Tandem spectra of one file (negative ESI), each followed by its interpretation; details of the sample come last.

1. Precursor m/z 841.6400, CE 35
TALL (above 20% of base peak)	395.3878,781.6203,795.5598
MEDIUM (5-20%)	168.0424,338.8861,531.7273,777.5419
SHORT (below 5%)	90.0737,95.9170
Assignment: [M+HCOO]- of SM 41:3;O2, C46H89N2O6P. Retention time: 476 s.
Peak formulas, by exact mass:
  781.6203 C45H86N2O6P- loss of C2H4O2
  395.3878 C26H51O2-
  168.0424 C4H11NO4P-

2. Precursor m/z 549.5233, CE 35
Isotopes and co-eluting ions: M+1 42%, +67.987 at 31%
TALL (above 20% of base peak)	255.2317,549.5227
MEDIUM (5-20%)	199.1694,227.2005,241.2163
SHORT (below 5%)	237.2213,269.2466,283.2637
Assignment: C36H69O3-; most likely C36H70O3 as [M-H]-. No structure assigned. Retention time: 491 s.
Peak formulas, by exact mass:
  549.5227 C36H69O3- precursor
  255.2317 C16H31O2-
  241.2163 C15H29O2-
  237.2213 C16H29O-
  227.2005 C14H27O2-
  199.1694 C12H23O2-
Possible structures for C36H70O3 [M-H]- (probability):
  hexadecanoyl icosanoate, CCCCCCCCCCCCCCCCCCCC(=O)OC(=O)CCCCCCCCCCCCCCC 0.06
  CCCCCCCCCCCCCCCCCCCCCCCC(=O)OC(=O)CCCCCCCCCCC (in silico) 0.04
  other 0.90

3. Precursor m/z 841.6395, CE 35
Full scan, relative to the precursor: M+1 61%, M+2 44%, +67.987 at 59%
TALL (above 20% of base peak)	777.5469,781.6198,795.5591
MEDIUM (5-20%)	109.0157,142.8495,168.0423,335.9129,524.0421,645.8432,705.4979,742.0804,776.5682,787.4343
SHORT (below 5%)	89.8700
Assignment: The ion is best explained as C47H90N2O8P-. Retention time: 479 s.
Peak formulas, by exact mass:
  781.6198 C45H86N2O6P- loss of C2H4O2
  168.0423 C4H11NO4P-

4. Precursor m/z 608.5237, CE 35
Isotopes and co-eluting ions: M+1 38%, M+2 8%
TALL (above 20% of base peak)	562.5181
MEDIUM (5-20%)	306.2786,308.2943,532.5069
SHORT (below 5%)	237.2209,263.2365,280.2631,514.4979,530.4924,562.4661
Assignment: The ion is C37H70NO5-. Retention time: 468 s.
Peak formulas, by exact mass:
  562.5181 C36H68NO3- loss of CH2O2
  532.5069 C35H66NO2- loss of C2H4O3
  308.2943 C20H38NO-
  306.2786 C20H36NO-

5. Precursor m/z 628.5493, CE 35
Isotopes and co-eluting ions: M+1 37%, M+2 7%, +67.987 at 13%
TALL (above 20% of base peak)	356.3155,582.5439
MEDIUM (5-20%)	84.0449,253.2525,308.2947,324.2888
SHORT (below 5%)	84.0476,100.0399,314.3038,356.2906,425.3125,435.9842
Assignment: The ion is C37H74NO6-. Likely class: Sphingolipids. Retention time: 466 s.
Peak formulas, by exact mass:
  582.5439 C36H72NO4- loss of CH2O2
  356.3155 C21H42NO3-
  324.2888 C20H38NO2-
  308.2947 C20H38NO-
  253.2525 C17H33O-
  84.0449 C4H6NO-

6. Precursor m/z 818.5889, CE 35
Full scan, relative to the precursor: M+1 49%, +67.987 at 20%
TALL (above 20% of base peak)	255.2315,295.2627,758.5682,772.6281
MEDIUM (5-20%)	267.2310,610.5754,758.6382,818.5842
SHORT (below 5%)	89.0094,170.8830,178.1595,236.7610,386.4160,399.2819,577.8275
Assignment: Head-group and chain ions give phosphatidylcholine: PC 16:0_19:1, C43H84NO8P, [M+HCOO]-. Retention time: 485 s.
Peak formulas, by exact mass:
  818.5842 C44H85NO10P- precursor
  758.5682 C42H81NO8P- loss of C2H4O2
  610.5754 C38H76NO4-
  295.2627 C19H35O2-
  267.2310 C17H31O2-
  255.2315 C16H31O2-

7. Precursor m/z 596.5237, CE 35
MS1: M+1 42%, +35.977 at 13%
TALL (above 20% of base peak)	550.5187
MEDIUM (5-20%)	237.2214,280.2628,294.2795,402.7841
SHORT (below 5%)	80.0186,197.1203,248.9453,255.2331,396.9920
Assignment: The ion is C36H70NO5-. Likely class: Sphingolipids. Retention time: 483 s.
Peak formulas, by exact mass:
  550.5187 C35H68NO3- loss of CH2O2
  294.2795 C19H36NO-
  280.2628 C18H34NO-
  237.2214 C16H29O-

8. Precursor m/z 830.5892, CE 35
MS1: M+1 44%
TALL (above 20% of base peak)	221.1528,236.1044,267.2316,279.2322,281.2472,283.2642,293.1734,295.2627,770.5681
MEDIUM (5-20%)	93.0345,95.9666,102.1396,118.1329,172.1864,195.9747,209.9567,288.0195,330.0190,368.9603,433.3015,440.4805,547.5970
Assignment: Fragments are those of a phosphatidylcholine. Mass fits PC 36:2, C44H84NO8P, as [M+HCOO]-. Retention time: 467 s.
Peak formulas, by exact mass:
  770.5681 C43H81NO8P- loss of C2H4O2
  440.4805 C29H62NO-
  295.2627 C19H35O2-
  293.1734 C17H25O4-
  281.2472 C18H33O2-
  279.2322 C18H31O2-
  267.2316 C17H31O2-
  236.1044 C9H19NO4P-
  221.1528 C14H21O2-
  209.9567 C4H3O8P-•
  93.0345 C6H5O-

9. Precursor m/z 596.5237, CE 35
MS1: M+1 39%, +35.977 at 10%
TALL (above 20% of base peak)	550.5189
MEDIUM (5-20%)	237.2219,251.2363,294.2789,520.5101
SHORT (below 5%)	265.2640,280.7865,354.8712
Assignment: The ion is C36H70NO5-. Likely class: Sphingolipids. Retention time: 486 s.
Peak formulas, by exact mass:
  550.5189 C35H68NO3- loss of CH2O2
  294.2789 C19H36NO-
  251.2363 C17H31O-
  237.2219 C16H29O-

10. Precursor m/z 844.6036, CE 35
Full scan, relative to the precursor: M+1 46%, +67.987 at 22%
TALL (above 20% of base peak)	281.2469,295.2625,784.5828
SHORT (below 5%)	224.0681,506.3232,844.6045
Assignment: [M+HCOO]- of PC 18:1_19:1, C45H86NO8P (rule-based lipid annotation). Retention time: 480 s.
Peak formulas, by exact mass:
  844.6045 C46H87NO10P- precursor
  784.5828 C44H83NO8P- loss of C2H4O2
  295.2625 C19H35O2-
  281.2469 C18H33O2-

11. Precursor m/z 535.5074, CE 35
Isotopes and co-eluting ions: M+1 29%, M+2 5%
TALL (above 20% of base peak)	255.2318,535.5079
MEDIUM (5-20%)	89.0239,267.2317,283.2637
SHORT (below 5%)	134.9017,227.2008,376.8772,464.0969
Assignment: Level 4: C35H67O3-. Retention time: 479 s.
Peak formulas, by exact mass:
  535.5079 C35H67O3- precursor
  283.2637 C18H35O2-
  267.2317 C17H31O2-
  255.2318 C16H31O2-
  227.2008 C14H27O2-
  89.0239 C3H5O3-

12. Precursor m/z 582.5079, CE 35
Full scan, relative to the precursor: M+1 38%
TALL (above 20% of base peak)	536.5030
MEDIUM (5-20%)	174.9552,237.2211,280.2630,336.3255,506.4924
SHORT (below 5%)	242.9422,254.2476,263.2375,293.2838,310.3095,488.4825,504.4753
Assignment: The ion is C35H68NO5-. Likely class: Sphingolipids. Retention time: 469 s.
Peak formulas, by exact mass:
  536.5030 C34H66NO3- loss of CH2O2
  506.4924 C33H64NO2- loss of C2H4O3
  336.3255 C22H42NO-
  293.2838 C20H37O-
  280.2630 C18H34NO-
  237.2211 C16H29O-

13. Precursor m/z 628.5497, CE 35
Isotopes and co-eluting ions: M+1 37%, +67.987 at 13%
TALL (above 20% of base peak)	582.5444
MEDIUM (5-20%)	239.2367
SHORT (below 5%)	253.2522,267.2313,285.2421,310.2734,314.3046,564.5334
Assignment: The ion is C37H74NO6-. Likely class: Sphingolipids. Retention time: 474 s.
Peak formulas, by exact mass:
  582.5444 C36H72NO4- loss of CH2O2
  239.2367 C16H31O-

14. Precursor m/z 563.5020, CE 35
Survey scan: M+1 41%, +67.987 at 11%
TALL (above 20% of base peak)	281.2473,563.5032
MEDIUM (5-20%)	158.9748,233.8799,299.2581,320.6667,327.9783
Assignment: The ion is C36H67O4-. Likely class: Fatty Acyls. Retention time: 476 s.
Peak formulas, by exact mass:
  563.5032 C36H67O4- precursor
  299.2581 C18H35O3-
  281.2473 C18H33O2-

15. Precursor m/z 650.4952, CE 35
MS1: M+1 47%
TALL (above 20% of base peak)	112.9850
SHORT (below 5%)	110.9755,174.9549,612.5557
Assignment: The ion is C36H69NNaO7-. Another ion of the same compound would help confirm this. Retention time: 466 s.
Peak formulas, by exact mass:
  112.9850 C2H2NaO4-

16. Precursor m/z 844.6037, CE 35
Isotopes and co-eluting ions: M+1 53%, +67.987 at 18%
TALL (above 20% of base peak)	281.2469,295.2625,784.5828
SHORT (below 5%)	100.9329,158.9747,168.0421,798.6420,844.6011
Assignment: PC 18:1_19:1, C45H86NO8P, [M+HCOO]-; phosphatidylcholine by its class-specific fragments. Double-bond positions are not determined. Retention time: 486 s.
Peak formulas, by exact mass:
  844.6011 C46H87NO10P- precursor
  784.5828 C44H83NO8P- loss of C2H4O2
  295.2625 C19H35O2-
  281.2469 C18H33O2-

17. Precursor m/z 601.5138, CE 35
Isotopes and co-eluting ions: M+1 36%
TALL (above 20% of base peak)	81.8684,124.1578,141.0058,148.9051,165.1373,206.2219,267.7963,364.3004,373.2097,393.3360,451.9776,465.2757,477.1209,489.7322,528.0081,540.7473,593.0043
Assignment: Unknown. Retention time: 482 s.

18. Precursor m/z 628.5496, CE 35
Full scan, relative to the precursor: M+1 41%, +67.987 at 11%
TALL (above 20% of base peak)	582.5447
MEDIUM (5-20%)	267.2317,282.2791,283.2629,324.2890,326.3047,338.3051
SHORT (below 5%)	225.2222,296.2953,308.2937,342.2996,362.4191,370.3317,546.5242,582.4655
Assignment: The ion is C37H74NO6-. Likely class: Sphingolipids. Retention time: 485 s.
Peak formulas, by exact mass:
  582.5447 C36H72NO4- loss of CH2O2
  546.5242 C36H68NO2- loss of CH6O4
  338.3051 C21H40NO2-
  326.3047 C20H40NO2-
  324.2890 C20H38NO2-
  308.2937 C20H38NO-
  283.2629 C18H35O2-
  282.2791 C18H36NO-
  267.2317 C17H31O2-

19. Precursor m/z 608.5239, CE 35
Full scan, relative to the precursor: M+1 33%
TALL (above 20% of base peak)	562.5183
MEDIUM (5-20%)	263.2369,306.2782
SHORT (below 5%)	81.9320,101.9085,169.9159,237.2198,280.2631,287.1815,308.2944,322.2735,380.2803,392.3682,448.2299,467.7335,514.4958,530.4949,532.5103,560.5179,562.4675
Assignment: The ion is C37H70NO5-. Retention time: 474 s.
Peak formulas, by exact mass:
  562.5183 C36H68NO3- loss of CH2O2
  306.2782 C20H36NO-
  263.2369 C18H31O-

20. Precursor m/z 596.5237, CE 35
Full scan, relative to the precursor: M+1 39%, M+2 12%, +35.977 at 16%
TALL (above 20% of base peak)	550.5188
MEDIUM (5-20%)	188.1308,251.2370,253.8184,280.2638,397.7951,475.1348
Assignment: The ion is C36H70NO5-. Likely class: Sphingolipids. Retention time: 479 s.
Peak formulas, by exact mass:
  550.5188 C35H68NO3- loss of CH2O2
  280.2638 C18H34NO-
  251.2370 C17H31O-

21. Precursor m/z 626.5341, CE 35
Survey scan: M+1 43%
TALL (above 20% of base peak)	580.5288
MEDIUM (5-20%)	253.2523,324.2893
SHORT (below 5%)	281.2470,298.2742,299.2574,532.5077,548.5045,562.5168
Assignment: The ion is C37H72NO6-. Retention time: 490 s.
Peak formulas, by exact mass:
  580.5288 C36H70NO4- loss of CH2O2
  532.5077 C35H66NO2- loss of C2H6O4
  324.2893 C20H38NO2-
  253.2523 C17H33O-

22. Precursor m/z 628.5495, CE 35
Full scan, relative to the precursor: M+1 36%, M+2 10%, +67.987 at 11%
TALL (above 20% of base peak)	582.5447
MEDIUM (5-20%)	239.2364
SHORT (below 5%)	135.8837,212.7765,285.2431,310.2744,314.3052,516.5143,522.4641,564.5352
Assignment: The ion is C37H74NO6-. Likely class: Sphingolipids. Retention time: 477 s.
Peak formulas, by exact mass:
  582.5447 C36H72NO4- loss of CH2O2
  239.2364 C16H31O-

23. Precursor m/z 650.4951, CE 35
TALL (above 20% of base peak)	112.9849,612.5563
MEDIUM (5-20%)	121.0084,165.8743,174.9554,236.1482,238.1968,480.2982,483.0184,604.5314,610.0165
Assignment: The ion is C36H69NNaO7-. Another ion of the same compound would help confirm this. Retention time: 469 s.
Peak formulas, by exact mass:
  236.1482 C10H22NO5-
  112.9849 C2H2NaO4-

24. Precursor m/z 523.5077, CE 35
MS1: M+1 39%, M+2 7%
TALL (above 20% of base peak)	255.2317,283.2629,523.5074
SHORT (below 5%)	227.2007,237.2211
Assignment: C34H67O3-; most likely C34H68O3 as [M-H]-. No structure assigned. Likely class: Fatty Acyls. Retention time: 491 s.
Peak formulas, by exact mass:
  523.5074 C34H67O3- precursor
  283.2629 C18H35O2-
  255.2317 C16H31O2-
Possible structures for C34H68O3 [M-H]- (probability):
  12-hydroxyoctadecyl hexadecanoate, CCCCCCCCCCCCCCCC(=O)OCCCCCCCCCCCC(O)CCCCCC 0.07
  7-hydroxyoctadecyl hexadecanoate, CCCCCCCCCCCCCCCC(=O)OCCCCCCC(O)CCCCCCCCCCC 0.06
  other 0.87

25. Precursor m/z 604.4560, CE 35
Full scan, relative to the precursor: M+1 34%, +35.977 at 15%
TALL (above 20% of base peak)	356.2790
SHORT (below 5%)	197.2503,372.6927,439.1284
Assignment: Ion C36H62NO6-; neutral C36H63NO6, RDBE 6; structure open. Retention time: 473 s.
Peak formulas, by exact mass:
  356.2790 C20H38NO4-

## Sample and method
Source: Homo sapiens
Acquired on: Obitrap ID-X Tribrid
Sample metadata: decomposition stage: Skeletonised; time: 872 days post-mortem; material: tibial bone; method: HILIC, negative ESI, metabolomics; clinical group: deceased body donor
Data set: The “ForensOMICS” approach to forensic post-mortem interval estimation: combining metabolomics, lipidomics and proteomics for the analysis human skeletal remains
